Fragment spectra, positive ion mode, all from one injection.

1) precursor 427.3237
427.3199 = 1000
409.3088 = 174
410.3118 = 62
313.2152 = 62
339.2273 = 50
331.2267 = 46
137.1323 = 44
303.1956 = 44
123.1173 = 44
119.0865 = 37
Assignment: Composition C28H43O3+; not identified further. (p = 0.97). Retention time: 4.7 min.
Assigned peaks: m/z 427.3199 C28H43O3+ precursor | m/z 409.3088 C28H41O2+ loss of H2O | m/z 331.2267 C21H31O3+ loss of C7H12 | m/z 313.2152 C21H29O2+ loss of C7H14O | m/z 303.1956 C19H27O3+ loss of C9H16 | m/z 137.1323 C10H17+
Candidates, with the chance of each: 3beta,5alpha,9alpha-trihydroxyergosta-7,22-dien-6-one, CC(C)C(C)C=CC(C)C1CCC2C3=CC(=O)C4(O)CC(O)CCC4(C)C3(O)CCC21C as [M+H-H2O]+ (0.18) | C=C(CCC1(C)OC2OC3CC1C21CCC2C(=CCC4CC(O)CCC42C)C31)C(C)C as [M+H]+ (0.05) | CC(C)C(C)C=CC(C)C1CCC2(O)C3=CC(=O)C4(O)CC(O)CCC4(C)C3CCC12C as [M+H-H2O]+ (0.03) | something else (0.74)

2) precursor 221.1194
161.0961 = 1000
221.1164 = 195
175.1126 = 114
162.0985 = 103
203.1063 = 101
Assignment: Composition C13H17O3+; not identified further. (p = 1.00). Retention time: 4.2 min.
Assigned peaks: m/z 221.1164 C13H17O3+ precursor | m/z 203.1063 C13H15O2+ loss of H2O | m/z 175.1126 C12H15O+ loss of CH2O2 | m/z 161.0961 C11H13O+ loss of C2H4O2

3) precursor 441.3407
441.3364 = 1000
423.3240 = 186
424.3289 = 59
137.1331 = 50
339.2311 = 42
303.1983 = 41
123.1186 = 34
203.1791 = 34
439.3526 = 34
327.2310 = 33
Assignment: Composition C29H45O3+; not identified further. (p = 0.91). Retention time: 5.7 min.
Assigned peaks: m/z 441.3364 C29H45O3+ precursor | m/z 423.3240 C29H43O2+ loss of H2O | m/z 339.2311 C23H31O2+ loss of C6H14O | m/z 327.2310 C22H31O2+ loss of C7H14O | m/z 137.1331 C10H17+

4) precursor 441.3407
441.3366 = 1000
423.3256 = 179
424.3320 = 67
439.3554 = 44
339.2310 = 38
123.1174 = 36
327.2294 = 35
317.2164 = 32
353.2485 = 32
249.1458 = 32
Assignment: Composition C29H45O3+; not identified further. (p = 0.93). Retention time: 5.6 min.
Assigned peaks: m/z 441.3366 C29H45O3+ precursor | m/z 424.3320 C29H44O2+• | m/z 423.3256 C29H43O2+ loss of H2O | m/z 353.2485 C24H33O2+ loss of C5H12O | m/z 339.2310 C23H31O2+ loss of C6H14O

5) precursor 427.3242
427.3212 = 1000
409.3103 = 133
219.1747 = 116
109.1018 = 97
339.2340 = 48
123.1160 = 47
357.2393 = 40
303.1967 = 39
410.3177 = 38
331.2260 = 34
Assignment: Composition C28H43O3+; not identified further. (p = 0.99). Retention time: 5.8 min.
Assigned peaks: m/z 427.3212 C28H43O3+ precursor | m/z 410.3177 C28H42O2+• | m/z 409.3103 C28H41O2+ loss of H2O | m/z 331.2260 C21H31O3+ loss of C7H12 | m/z 303.1967 C19H27O3+ loss of C9H16 | m/z 219.1747 C15H23O+ | m/z 109.1018 C8H13+

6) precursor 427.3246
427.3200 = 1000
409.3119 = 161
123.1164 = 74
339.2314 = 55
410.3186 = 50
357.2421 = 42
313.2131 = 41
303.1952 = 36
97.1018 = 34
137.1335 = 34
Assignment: Composition C28H43O3+; not identified further. (p = 0.99). Retention time: 4.3 min.
Assigned peaks: m/z 427.3200 C28H43O3+ precursor | m/z 410.3186 C28H42O2+• | m/z 409.3119 C28H41O2+ loss of H2O | m/z 357.2421 C23H33O3+ loss of C5H10 | m/z 339.2314 C23H31O2+ loss of C5H12O | m/z 303.1952 C19H27O3+ loss of C9H16 | m/z 97.1018 C7H13+

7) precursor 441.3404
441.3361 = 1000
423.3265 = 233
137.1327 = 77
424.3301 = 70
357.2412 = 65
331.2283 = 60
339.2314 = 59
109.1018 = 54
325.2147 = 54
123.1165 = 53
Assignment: Composition C29H45O3+; not identified further. (p = 0.94). Retention time: 5.7 min.
Assigned peaks: m/z 441.3361 C29H45O3+ precursor | m/z 423.3265 C29H43O2+ loss of H2O | m/z 357.2412 C23H33O3+ loss of C6H12 | m/z 339.2314 C23H31O2+ loss of C6H14O | m/z 331.2283 C21H31O3+ loss of C8H14 | m/z 325.2147 C22H29O2+ loss of C7H16O | m/z 137.1327 C10H17+ | m/z 109.1018 C8H13+

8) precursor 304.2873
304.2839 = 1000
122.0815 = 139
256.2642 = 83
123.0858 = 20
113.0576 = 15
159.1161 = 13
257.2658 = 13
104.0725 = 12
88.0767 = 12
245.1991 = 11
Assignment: Composition C17H38NO3+; not identified further. (p = 0.90). Retention time: 1.6 min.
Assigned peaks: m/z 304.2839 C17H38NO3+ precursor | m/z 256.2642 C16H34NO+ loss of CH4O2 | m/z 122.0815 C4H12NO3+ loss of C13H26

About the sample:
Sample origin: Euphorbia hyssopifolia
MS platform: Maxis II q-TOF
Preparation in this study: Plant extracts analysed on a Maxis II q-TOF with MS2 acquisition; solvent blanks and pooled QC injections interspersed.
Run details: material: stem
Project: Various plant parts
Keywords: Euphorbia, LC-MS
Repository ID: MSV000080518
